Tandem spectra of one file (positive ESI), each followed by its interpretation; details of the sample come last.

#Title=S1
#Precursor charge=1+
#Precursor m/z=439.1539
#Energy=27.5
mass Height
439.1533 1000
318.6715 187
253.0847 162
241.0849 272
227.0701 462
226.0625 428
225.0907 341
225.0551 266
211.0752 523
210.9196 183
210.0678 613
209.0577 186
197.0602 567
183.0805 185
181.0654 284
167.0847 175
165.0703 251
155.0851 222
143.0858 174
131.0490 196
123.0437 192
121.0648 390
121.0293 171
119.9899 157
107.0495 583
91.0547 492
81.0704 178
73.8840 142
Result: The ion is C28H23O5+. Estimated probability 0.90.
Peak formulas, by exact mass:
- 81.0704 = C6H9+
- 91.0547 = C7H7+
- 107.0495 = C7H7O+
- 121.0293 = C7H5O2+
- 121.0648 = C8H9O+
- 123.0437 = C7H7O2+
- 131.0490 = C9H7O+
- 143.0858 = C11H11+
- 155.0851 = C12H11+
- 165.0703 = C13H9+
- 181.0654 = C13H9O+
- 183.0805 = C13H11O+
- 197.0602 = C13H9O2+
- 210.0678 = C14H10O2+•
- 211.0752 = C14H11O2+
- 225.0551 = C14H9O3+
- 225.0907 = C15H13O2+
- 226.0625 = C14H10O3+•
- 227.0701 = C14H11O3+
- 439.1533 = C28H23O5+ (precursor)
Structure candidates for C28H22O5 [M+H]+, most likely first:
- Oc1ccc(C2Cc3cccc4c3C(c3cc(O)cc(O)c32)C(c2ccc(O)cc2)O4)cc1 (0.08)
- Oc1cc2ccc1C=Cc1cccc(O)c1Oc1cccc(c1)CCc1ccc(O)c(c1)O2 (0.07)
- delta-viniferin, Oc1ccc(C=Cc2ccc3c(c2)C(c2cc(O)cc(O)c2)C(c2ccc(O)cc2)O3)cc1 (0.05)
- something else (0.80)

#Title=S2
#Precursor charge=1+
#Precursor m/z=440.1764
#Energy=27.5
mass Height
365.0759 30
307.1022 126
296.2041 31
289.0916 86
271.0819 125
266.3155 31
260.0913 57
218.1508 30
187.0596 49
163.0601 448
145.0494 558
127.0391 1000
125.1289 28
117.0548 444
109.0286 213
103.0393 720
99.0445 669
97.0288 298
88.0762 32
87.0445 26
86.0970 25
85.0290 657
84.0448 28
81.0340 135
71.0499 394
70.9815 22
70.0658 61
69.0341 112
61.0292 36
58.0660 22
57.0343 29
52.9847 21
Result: Ion C17H30NO12+, likely [M+NH4]+ of C17H26O12; structure open. Estimated probability 0.99.
Peak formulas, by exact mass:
- 69.0341 = C4H5O+
- 71.0499 = C4H7O+
- 81.0340 = C5H5O+
- 85.0290 = C4H5O2+
- 97.0288 = C5H5O2+
- 99.0445 = C5H7O2+
- 103.0393 = C4H7O3+
- 109.0286 = C6H5O2+
- 117.0548 = C5H9O3+
- 127.0391 = C6H7O3+
- 145.0494 = C6H9O4+
- 163.0601 = C6H11O5+
- 289.0916 = C12H17O8+
- 307.1022 = C12H19O9+

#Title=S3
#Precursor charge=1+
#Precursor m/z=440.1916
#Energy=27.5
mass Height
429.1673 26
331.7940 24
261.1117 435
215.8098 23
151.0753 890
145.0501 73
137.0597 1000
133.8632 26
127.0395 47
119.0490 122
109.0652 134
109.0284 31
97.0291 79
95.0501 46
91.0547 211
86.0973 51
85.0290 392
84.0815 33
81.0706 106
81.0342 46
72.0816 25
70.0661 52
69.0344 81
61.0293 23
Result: Ion C21H30NO9+, likely [M+NH4]+ of C21H26O9; structure open. Estimated probability 0.99.
Peak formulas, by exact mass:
- 69.0344 = C4H5O+
- 81.0342 = C5H5O+
- 81.0706 = C6H9+
- 85.0290 = C4H5O2+
- 91.0547 = C7H7+
- 95.0501 = C6H7O+
- 97.0291 = C5H5O2+
- 109.0652 = C7H9O+
- 119.0490 = C8H7O+
- 127.0395 = C6H7O3+
- 137.0597 = C8H9O2+
- 145.0501 = C6H9O4+
- 151.0753 = C9H11O2+

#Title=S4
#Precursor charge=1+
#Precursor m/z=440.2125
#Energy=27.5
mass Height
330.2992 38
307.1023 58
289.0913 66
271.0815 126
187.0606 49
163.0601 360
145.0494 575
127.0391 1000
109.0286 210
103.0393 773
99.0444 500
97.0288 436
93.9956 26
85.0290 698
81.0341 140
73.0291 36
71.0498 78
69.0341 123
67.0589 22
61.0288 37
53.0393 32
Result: Ion C18H34NO11+, likely [M+NH4]+ of C18H30O11; structure open. Class: Saccharolipids. Estimated probability 1.00.
Peak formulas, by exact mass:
- 69.0341 = C4H5O+
- 71.0498 = C4H7O+
- 81.0341 = C5H5O+
- 85.0290 = C4H5O2+
- 97.0288 = C5H5O2+
- 99.0444 = C5H7O2+
- 103.0393 = C4H7O3+
- 109.0286 = C6H5O2+
- 127.0391 = C6H7O3+
- 145.0494 = C6H9O4+
- 163.0601 = C6H11O5+
- 187.0606 = C8H11O5+
- 307.1023 = C12H19O9+

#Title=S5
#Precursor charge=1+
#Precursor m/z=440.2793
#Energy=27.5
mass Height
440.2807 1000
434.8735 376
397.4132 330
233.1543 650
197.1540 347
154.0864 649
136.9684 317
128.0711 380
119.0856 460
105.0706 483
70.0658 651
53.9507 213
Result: Best ion formula, uncertain: C27H38NO4+. Estimated probability 0.74.
Peak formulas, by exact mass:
- 70.0658 = C4H8N+
- 105.0706 = C8H9+
- 119.0856 = C9H11+
- 128.0711 = C6H10NO2+
- 154.0864 = C8H12NO2+
- 197.1540 = C12H21O2+
- 233.1543 = C15H21O2+
- 440.2807 = C27H38NO4+ (precursor)

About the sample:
Study organism: Marchantia polymorpha
Mass spectrometer: Q Exactive
Data set: Reference metabolome of Marchantia polymorpha, several tissues, redundant spectra removed
